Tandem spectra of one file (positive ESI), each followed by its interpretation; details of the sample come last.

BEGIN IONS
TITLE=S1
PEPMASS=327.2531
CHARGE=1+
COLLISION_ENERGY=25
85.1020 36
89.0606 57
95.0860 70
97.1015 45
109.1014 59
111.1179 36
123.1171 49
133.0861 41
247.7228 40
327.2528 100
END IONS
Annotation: Best ion formula, uncertain: C19H35O4+. RT 334 s.
Peak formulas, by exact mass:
  85.1020 C6H13+
  95.0860 C7H11+
  97.1015 C7H13+
  109.1014 C8H13+
  111.1179 C8H15+
  123.1171 C9H15+
  327.2528 C19H35O4+ (precursor)

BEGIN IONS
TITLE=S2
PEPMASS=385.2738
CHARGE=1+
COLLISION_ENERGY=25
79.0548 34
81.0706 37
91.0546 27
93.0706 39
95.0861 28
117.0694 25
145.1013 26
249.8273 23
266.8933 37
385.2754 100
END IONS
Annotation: Composition C25H37O3+; not identified further. RT 336 s.
Peak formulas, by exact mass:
  79.0548 C6H7+
  81.0706 C6H9+
  91.0546 C7H7+
  93.0706 C7H9+
  95.0861 C7H11+
  145.1013 C11H13+
  385.2754 C25H37O3+ (precursor)

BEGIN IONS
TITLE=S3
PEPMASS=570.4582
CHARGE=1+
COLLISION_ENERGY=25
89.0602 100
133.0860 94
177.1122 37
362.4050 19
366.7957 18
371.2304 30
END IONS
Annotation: C29H64NO9+; most likely C29H60O9 as [M+NH4]+. No structure assigned. Likely class: Organooxygen compounds. RT 339 s.
Ranked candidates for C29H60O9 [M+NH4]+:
  CCCCCCCCCCCC(C)OCCOCCOCCOCCOCCOCCOCCOCCO: 26%
  CCCCCCCCCCCCCOCCOCCOCCOCCOCCOCCOCCOCCO: 14%
  CCCCCCCCCCC(CC)OCCOCCOCCOCCOCCOCCOCCOCCO (in silico): 4%
  CCCCCCC(CCCCCC)OCCOCCOCCOCCOCCOCCOCCOCCO (in silico): 3%
  not listed: 53%
Peak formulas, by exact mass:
  89.0602 C4H9O2+
  133.0860 C6H13O3+
  177.1122 C8H17O4+
  371.2304 C16H35O9+

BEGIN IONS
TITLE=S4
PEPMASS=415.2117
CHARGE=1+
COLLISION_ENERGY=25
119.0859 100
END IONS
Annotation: Composition C24H31O6+; not identified further. RT 343 s.
Ranked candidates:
  Schizandrin, COc1cc2c(c(OC)c1OC)-c1c(cc(OC)c(OC)c1OC)CC(C)(O)C(C)C2 as [M+H-H2O]+: 47%
  Dimethyldibenzylidene sorbitol, Cc1ccc(C2OC3COC(c4ccc(C)c(C)c4)OC3C(C(O)CO)O2)cc1C as [M+H]+: 5%
  CCc1ccc(C2OC3COC(c4ccc(CC)cc4)OC3C(C(O)CO)O2)cc1 as [M+H]+: 3%
  not listed: 45%
Peak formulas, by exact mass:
  119.0859 C9H11+

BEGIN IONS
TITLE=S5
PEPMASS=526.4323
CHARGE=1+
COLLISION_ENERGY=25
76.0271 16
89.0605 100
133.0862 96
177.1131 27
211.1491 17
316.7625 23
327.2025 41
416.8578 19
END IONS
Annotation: C27H60NO8+; most likely C27H56O8 as [M+NH4]+. No structure assigned. Likely class: Organooxygen compounds. RT 343 s.
Ranked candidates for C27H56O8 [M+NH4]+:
  CCCCCCCCCCCCCOCCOCCOCCOCCOCCOCCOCCO: 19%
  CCCCCCCCCCCC(C)OCCOCCOCCOCCOCCOCCOCCO (in silico): 10%
  not listed: 71%
Peak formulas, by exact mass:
  211.1491 C16H19+
  327.2025 C14H31O8+

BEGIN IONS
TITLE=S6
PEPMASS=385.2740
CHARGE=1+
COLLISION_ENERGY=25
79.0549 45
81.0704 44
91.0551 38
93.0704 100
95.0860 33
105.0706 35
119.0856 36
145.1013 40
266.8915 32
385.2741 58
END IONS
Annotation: Composition C25H37O3+; not identified further. Possibly formed in the source. RT 344 s.
Peak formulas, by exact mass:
  79.0549 C6H7+
  81.0704 C6H9+
  91.0551 C7H7+
  93.0704 C7H9+
  95.0860 C7H11+
  105.0706 C8H9+
  119.0856 C9H11+
  145.1013 C11H13+
  385.2741 C25H37O3+ (precursor)

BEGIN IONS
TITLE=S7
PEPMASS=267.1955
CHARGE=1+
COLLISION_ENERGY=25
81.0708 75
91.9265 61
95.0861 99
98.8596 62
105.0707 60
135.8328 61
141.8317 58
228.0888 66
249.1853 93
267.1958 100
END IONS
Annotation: Composition C16H27O3+; not identified further. RT 347 s.
Peak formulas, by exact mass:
  81.0708 C6H9+
  95.0861 C7H11+
  105.0707 C8H9+
  249.1853 C16H25O2+
  267.1958 C16H27O3+ (precursor)

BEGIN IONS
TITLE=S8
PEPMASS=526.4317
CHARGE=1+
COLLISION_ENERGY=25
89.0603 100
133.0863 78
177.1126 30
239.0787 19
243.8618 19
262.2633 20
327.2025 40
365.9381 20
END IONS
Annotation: C27H60NO8+; most likely C27H56O8 as [M+NH4]+. No structure assigned. Likely class: Organooxygen compounds. RT 351 s.
Ranked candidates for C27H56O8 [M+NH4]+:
  CCCCCCCCCCCCCOCCOCCOCCOCCOCCOCCOCCO: 19%
  CCCCCCCCCCCC(C)OCCOCCOCCOCCOCCOCCOCCO (in silico): 10%
  not listed: 71%
Peak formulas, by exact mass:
  327.2025 C14H31O8+

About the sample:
Source: Homo sapiens
MS platform: Thermo Q Exactive Orbitrap
Medium: DMEM with 10% fetal bovine serum
Genotype: STBD1 knockdown (shSTBD1)
Method: positive ion mode
Material: renal cancer cells
Strain: RCC4
Extract: methanol-chloroform lipid extraction
Data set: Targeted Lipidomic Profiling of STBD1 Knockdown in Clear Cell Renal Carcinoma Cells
